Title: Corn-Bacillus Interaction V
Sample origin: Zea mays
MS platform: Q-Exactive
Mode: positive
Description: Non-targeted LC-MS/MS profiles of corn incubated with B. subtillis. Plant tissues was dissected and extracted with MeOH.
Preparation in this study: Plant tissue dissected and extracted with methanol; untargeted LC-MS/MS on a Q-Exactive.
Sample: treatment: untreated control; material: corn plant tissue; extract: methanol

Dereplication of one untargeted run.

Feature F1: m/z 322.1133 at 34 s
283.0641/0.11, 281.0265/0.12, 145.0875/0.05, 145.0511/0.11, 143.0340/0.57 C6H7O4+ (loss of C6H13NO5), 127.0768/0.11, 127.0388/0.22 C6H7O3+ (loss of C6H13NO6), 126.0279/0.05, 125.0236/1.00 C6H5O3+ (loss of C6H15NO6), 97.0292/0.06 C5H5O2+, 85.0286/0.18 C4H5O2+
What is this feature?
Likely formula C12H16O9 ([M+NH4]+, ion C12H20NO9+).
Structure candidates for C12H16O9 [M+NH4]+, most likely first: O=C(O)c1ccc(COC2OC(CO)C(O)C(O)C2O)o1 (in silico), p=0.20; none of these, p=0.80

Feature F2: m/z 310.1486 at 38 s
264.0142/0.05, 263.0072/0.17, 250.9702/0.09, 245.0011/0.10, 180.0883/0.29, 165.0572/0.09, 149.0234/0.34 C8H5O3+ (loss of C4H19NO5), 145.0512/0.09, 131.0705/0.82 C6H11O3+ (loss of C6H13NO5), 130.9821/0.15, 127.0404/0.13, 115.0755/0.17 C6H11O2+ (loss of C6H13NO6), 114.0644/0.09, 113.0597/1.00 C6H9O2+ (loss of C6H15NO6), 105.0194/0.12, 97.0291/0.05 C5H5O2+, 85.0286/0.18 C4H5O2+
Which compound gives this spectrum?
Likely formula C12H20O8 ([M+NH4]+, ion C12H24NO8+).

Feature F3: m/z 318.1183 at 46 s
140.0424/0.09, 139.0391/1.00 C7H7O3+ (loss of C6H13NO5), 121.0285/0.08 C7H5O2+ (loss of C6H15NO6), 95.0492/0.13 C6H7O+, 85.0286/0.09 C4H5O2+
Identity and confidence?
Ion formula C13H20NO8+; adduct and structure open.

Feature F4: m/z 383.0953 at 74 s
383.0945/0.84 precursor, 323.0908/0.10, 229.2247/0.07, 221.0422/0.49 C9H10NaO5+ (loss of C6H10O5), 205.1085/0.11, 204.1048/0.55, 185.0423/1.00 C6H10NaO5+ (loss of C9H10O5), 148.9481/0.06, 147.0452/0.10, 136.0630/0.07, 120.8795/0.06
What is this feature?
Likely formula C15H20O10 ([M+Na]+, ion C15H20NaO10+).
Structure candidates for C15H20O10 [M+Na]+, most likely first: Benzoic acid + 1O, 2MeO, O-Hex, COc1cc(C(=O)OC2OC(CO)C(O)C(O)C2O)cc(OC)c1O, p=0.07; Glucosyringic acid, COc1cc(C(=O)O)cc(OC)c1OC1OC(CO)C(O)C(O)C1O, p=0.06; none of these, p=0.87

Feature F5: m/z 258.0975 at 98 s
226.0712/0.29 C10H12NO5+ (loss of CH4O), 213.0783/0.04, 198.0788/0.08, 194.0476/0.08, 185.0829/0.07, 170.0816/0.14 C8H12NO3+ (loss of C3H4O3), 167.0543/0.14, 166.0501/1.00 C8H8NO3+ (loss of C3H8O3), 146.0451/0.23 C5H8NO4+ (loss of C6H8O2), 140.0699/0.09 C7H10NO2+ (loss of C4H6O4), 139.0600/0.07, 138.0551/0.83 C7H8NO2+ (loss of C4H8O4), 123.0450/0.06 C7H7O2+ (loss of C4H9NO4), 113.0598/0.63 C6H9O2+ (loss of C5H7NO4), 110.0602/0.15 C6H8NO+ (loss of C5H8O5), 75.0444/0.50 C3H7O2+ (loss of C8H9NO4)
What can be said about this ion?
Likely formula C11H15NO6 ([M+H]+, ion C11H16NO6+).

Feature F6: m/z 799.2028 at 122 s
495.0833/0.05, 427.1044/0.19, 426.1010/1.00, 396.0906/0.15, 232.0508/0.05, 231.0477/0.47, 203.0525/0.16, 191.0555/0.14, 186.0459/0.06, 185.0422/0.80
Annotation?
Not annotated.

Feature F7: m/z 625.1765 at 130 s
571.1581/0.19, 553.1459/0.21, 511.1346/0.23, 488.1296/0.37 C24H24O11+•, 487.1240/0.54 C24H23O11+ (loss of C4H10O5), 469.1226/0.30, 457.1128/0.38 C23H21O10+ (loss of C5H12O6), 451.1096/0.28 C17H23O14+ (loss of C11H10O2), 440.1125/0.10 C23H20O9+•, 439.1021/0.45, 433.0945/0.37, 421.0919/0.35, 409.0915/0.68, 385.0992/0.26 C13H21O13+, 381.1026/0.19 C14H21O12+, 379.0805/0.37, 367.0827/0.50 C20H15O7+, 356.0902/0.19 C19H16O7+•, 355.0816/1.00 C19H15O7+, 338.0796/0.19 C19H14O6+•, 337.0763/0.23 C12H17O11+, 325.0717/0.58 C18H13O6+
Which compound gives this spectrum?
Ion formula C28H33O16+; adduct and structure open.

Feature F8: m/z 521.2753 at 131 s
521.2761/0.73 precursor, 479.2374/0.41, 478.2339/1.00 C27H32N3O5+ (loss of C2H5N), 465.2210/0.34, 464.2182/0.92 C26H30N3O5+ (loss of C3H7N), 447.2044/0.09, 446.2068/0.10 C26H28N3O4+ (loss of C3H9NO), 436.2022/0.08 C28H26N3O2+ (loss of CH11NO3), 435.1921/0.25 C25H27N2O5+ (loss of C4H10N2), 434.1785/0.14, 433.1768/0.31 C25H25N2O5+ (loss of C4H12N2), 421.1761/0.14 C24H25N2O5+ (loss of C5H12N2), 395.1625/0.11, 378.1404/0.10, 365.1290/0.11, 364.1181/0.45 C21H18NO5+ (loss of C8H19N3), 307.0592/0.34 C18H11O5+, 265.0498/0.17, 151.0391/0.16 C8H7O3+, 110.0966/0.20 C7H12N+, 98.0966/0.37 C6H12N+, 84.0810/0.74 C5H10N+
What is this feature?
Likely formula C29H36N4O5 ([M+H]+, ion C29H37N4O5+).

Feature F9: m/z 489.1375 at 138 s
489.1369/1.00 precursor, 459.1302/0.02, 458.1276/0.05, 320.0877/0.01, 319.0850/0.05, 279.1372/0.02, 263.1420/0.03, 261.1255/0.01 C17H18NaO+, 233.1323/0.02 C18H17+, 224.0592/0.04, 211.1467/0.01, 193.0467/0.07 C8H10NaO4+, 192.0396/0.23 C8H9NaO4+•, 183.1512/0.03, 177.0176/0.01 C9H5O4+, 140.0685/0.08, 136.0771/0.02, 103.0396/0.01 C4H7O3+, 86.0971/0.01
What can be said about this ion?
Likely formula C22H26O11 ([M+Na]+, ion C22H26NaO11+).

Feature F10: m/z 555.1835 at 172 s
313.0969/0.05, 295.0859/0.09 C20H11N2O+, 181.0524/0.08, 169.0496/0.21 C8H9O4+, 152.0426/0.11, 151.0392/1.00 C8H7O3+, 121.0298/0.08, 109.0298/0.05
Which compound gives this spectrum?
Likely formula C24H27NO13 ([M+NH4]+, ion C24H31N2O13+).
Structure candidates for C24H27NO13 [M+NH4]+, most likely first: COc1cc(C(=O)OCC2OC(Oc3ccc(C(=O)NCC(=O)O)cc3OC)C(O)C(O)C2O)ccc1O (in silico), p=0.12; none of these, p=0.88

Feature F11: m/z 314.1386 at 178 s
314.1378/0.18 precursor, 250.9384/0.08, 232.9282/0.13, 178.0584/0.10, 177.0547/1.00 C10H9O3+ (loss of C8H11NO), 151.0410/0.05, 145.0285/0.23 C9H5O2+ (loss of C9H15NO2), 121.0648/0.27 C8H9O+ (loss of C10H11NO3)
What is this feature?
Ion formula C18H20NO4+; adduct and structure open.

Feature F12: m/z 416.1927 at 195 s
134.1045/0.11, 133.1012/1.00 C10H13+
Identity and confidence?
Likely formula C19H26O9 ([M+NH4]+, ion C19H30NO9+).
Structure candidates for C19H26O9 [M+NH4]+, most likely first: CC(C)c1ccc(COC2OC(COC(=O)CC(=O)O)C(O)C(O)C2O)cc1 (in silico), p=0.16; none of these, p=0.84

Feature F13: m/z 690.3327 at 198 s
447.3540/0.06, 356.1217/0.05, 335.2277/0.22, 321.0843/0.14 C15H15NO7+•, 317.2167/0.16, 290.2237/0.04, 289.2199/0.21, 271.2097/0.22, 244.9883/0.04, 244.2179/0.05, 243.2115/0.32 C18H27+, 175.1353/0.20 C12H17N+•, 163.0623/0.21 C9H9NO2+•, 159.0307/0.20 C9H5NO2+•, 145.0496/0.89 C6H9O4+, 141.0184/1.00 C6H5O4+, 127.0394/0.37 C6H7O3+, 117.0913/0.47 C6H13O2+, 109.0290/0.05 C6H5O2+, 97.0295/0.30, 85.0286/0.79 C4H5O2+
Best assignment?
Ion formula C32H52NO15+; adduct and structure open.

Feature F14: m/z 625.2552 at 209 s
489.1834/0.24 C31H25N2O4+ (loss of C5H12O4), 488.1740/0.57 C31H24N2O4+•, 462.1971/0.08, 460.1826/0.09, 457.7051/0.06, 325.1086/0.11 C19H17O5+, 323.0942/0.11 C22H13NO2+•, 291.0698/0.07, 272.1322/0.17 C19H16N2+•, 265.0890/0.17 C20H11N+•, 201.0548/1.00 C12H9O3+, 186.8798/0.05, 177.0565/0.05, 122.0690/0.08, 121.0664/0.70
What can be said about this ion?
Likely formula C36H36N2O8 ([M+H]+, ion C36H37N2O8+).
Structure candidates for C36H36N2O8 [M+H]+, most likely first: Cannabisin D, COc1cc(C2c3cc(O)c(OC)cc3C=C(C(=O)NCCc3ccc(O)cc3)C2C(=O)NCCc2ccc(O)cc2)ccc1O, p=0.10; Grossamide or its isomer, COc1cc(C2Oc3c(OC)cc(C=CC(=O)NCCc4ccc(O)cc4)cc3C2C(=O)NCCc2ccc(O)cc2)ccc1O, p=0.09; Heliotropamide, COc1cc(C=C2C(=O)N(CCc3ccc(O)cc3)C(c3ccc(O)c(OC)c3)C2C(=O)NCCc2ccc(O)cc2)ccc1O, p=0.05; COc1cc(C=C(C(=O)NCCc2ccc(O)cc2)C(=Cc2ccc(O)c(OC)c2)C(=O)NCCc2ccc(O)cc2)ccc1O, p=0.05; COc1cc(C2c3cc(O)c(OC)cc3C(=CC(=O)NCCc3ccc(O)cc3)C2C(=O)NCCc2ccc(O)cc2)ccc1O, p=0.05; none of these, p=0.66

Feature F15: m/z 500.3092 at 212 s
457.2081/0.09, 163.0622/0.11 C9H9NO2+•, 145.0497/0.59 C6H9O4+, 127.0402/0.37, 109.0295/0.06, 99.0451/0.05, 97.0294/0.10 C5H5O2+, 91.0398/0.06 C3H7O3+, 85.0285/1.00 C4H5O2+
Identity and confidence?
Likely formula C22H42O11 ([M+NH4]+, ion C22H46NO11+).
Structure candidates for C22H42O11 [M+NH4]+, most likely first: decyl beta-maltopyranoside, CCCCCCCCCCOC1OC(CO)C(OC2OC(CO)C(O)C(O)C2O)C(O)C1O, p=0.10; CCCCCCCCCCOC1OC(CO)C(O)C(O)C1OC1OC(CO)C(O)C(O)C1O, p=0.07; none of these, p=0.83

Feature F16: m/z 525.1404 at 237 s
525.1400/0.80 precursor, 331.0800/1.00 C17H15O7+ (loss of C10H10O4), 330.0707/0.44, 329.1044/0.16, 329.0657/0.92 C17H13O7+ (loss of C10H12O4), 315.0551/0.18, 312.0670/0.22, 301.0750/0.09, 300.0635/0.24 C16H12O6+•, 299.0551/0.73 C16H11O6+, 284.0720/0.29, 256.0760/0.16, 255.0677/0.10, 241.0527/0.17, 207.0684/0.24, 181.0520/0.24, 179.0723/0.11, 178.0653/0.18, 153.0199/0.21, 151.0409/0.38, 147.0442/0.87 C9H7O2+, 102.0924/0.18
Best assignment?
Likely formula C27H24O11 ([M+H]+, ion C27H25O11+). Another ion of the same compound would help confirm this.

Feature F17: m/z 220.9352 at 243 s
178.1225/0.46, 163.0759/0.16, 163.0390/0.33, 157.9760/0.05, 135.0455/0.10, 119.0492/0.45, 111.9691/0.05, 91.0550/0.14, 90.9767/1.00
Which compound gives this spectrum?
No annotation.

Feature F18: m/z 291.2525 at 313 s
275.2004/0.14, 177.1293/0.05, 151.0984/0.29, 137.0970/0.05 C9H13O+ (loss of C7H22O3), 133.1025/0.04, 133.0863/0.23, 125.0976/0.21, 119.0867/0.05, 109.1022/0.10, 97.1019/0.07 C7H13+ (loss of C9H22O4), 95.0864/0.10 C7H11+ (loss of C9H24O4), 95.0498/0.04 C6H7O+ (loss of C10H28O3), 93.0704/0.04 C7H9+ (loss of C9H26O4), 90.0638/0.08, 89.0597/1.00, 85.1013/0.26 C6H13+, 83.0860/0.05 C6H11+, 81.0705/0.09 C6H9+
Identity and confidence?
Likely formula C16H34O4 ([M+H]+, ion C16H35O4+).
Structure candidates for C16H34O4 [M+H]+, most likely first: 2-[2-(2-decoxyethoxy)ethoxy]ethanol, CCCCCCCCCCOCCOCCOCCO, p=0.30; 2-[2-[2-(8-methylnonoxy)ethoxy]ethoxy]ethanol, CC(C)CCCCCCCOCCOCCOCCO, p=0.16; 2-[2-[2-(7-methylnonoxy)ethoxy]ethoxy]ethanol, CCC(C)CCCCCCOCCOCCOCCO, p=0.06; 2-[2-[2-(3-methylnonoxy)ethoxy]ethoxy]ethanol, CCCCCCC(C)CCOCCOCCOCCO, p=0.06; none of these, p=0.42

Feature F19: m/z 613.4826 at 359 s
613.4845/1.00 precursor, 335.2576/0.31 C21H35O3+, 173.1327/0.33 C13H17+, 159.1170/0.31 C12H15+, 149.1325/0.26 C11H17+, 147.1188/0.38, 145.1016/0.26 C11H13+, 135.1168/0.38 C10H15+, 133.1012/0.39 C10H13+, 133.0860/0.29, 121.1013/0.47 C9H13+, 119.0858/0.34 C9H11+, 109.1013/0.59 C8H13+, 107.0855/0.46 C8H11+, 105.0700/0.27 C8H9+, 103.0391/0.27 C4H7O3+, 102.0675/0.26, 95.0856/0.89 C7H11+, 93.0699/0.49 C7H9+, 89.0598/0.41, 81.0701/0.79 C6H9+, 79.0544/0.26 C6H7+
Which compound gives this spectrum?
Ion formula C39H65O5+; adduct and structure open.

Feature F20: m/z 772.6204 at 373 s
447.3547/0.25, 265.2771/0.15, 264.2684/0.65 C18H34N+, 190.1231/0.20 C12H16NO+, 184.0735/0.75 C5H15NO4P+, 177.1122/0.28, 175.1353/0.30 C12H17N+•, 168.1069/0.29, 161.1173/0.34 C8H17O3+, 146.0940/0.37, 133.0859/0.75, 124.0822/0.28, 117.0911/0.71 C6H13O2+, 115.0766/0.20, 109.1025/0.15, 103.0754/0.64 C5H11O2+, 102.0678/0.32, 95.0866/0.14, 89.0599/1.00, 87.0441/0.31 C4H7O2+, 81.0709/0.21 C6H9+, 80.0553/0.18
Best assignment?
Level 3: PC O-36:2 | C44H86NO7P | [M+H]+.

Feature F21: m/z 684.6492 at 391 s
667.6430/0.42, 666.6399/0.75 C42H84NO4+ (loss of H2O), 648.6295/0.18 C42H82NO3+ (loss of 2 H2O), 300.2893/0.28 C18H38NO2+, 283.2820/0.20, 282.2788/1.00 C18H36NO+, 265.2781/0.11, 265.2555/0.10, 264.2684/0.51 C18H34N+, 252.2686/0.11 C17H34N+, 168.1092/0.11, 146.0936/0.12, 134.9818/0.10, 133.0861/0.11, 124.0807/0.13, 117.0910/0.17 C6H13O2+, 102.0675/0.17, 95.0855/0.10 C7H11+, 89.0597/0.13, 87.0441/0.09 C4H7O2+, 86.0602/0.09 C4H8NO+, 80.0545/0.11
Identity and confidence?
Ion formula C42H86NO5+; adduct and structure open.
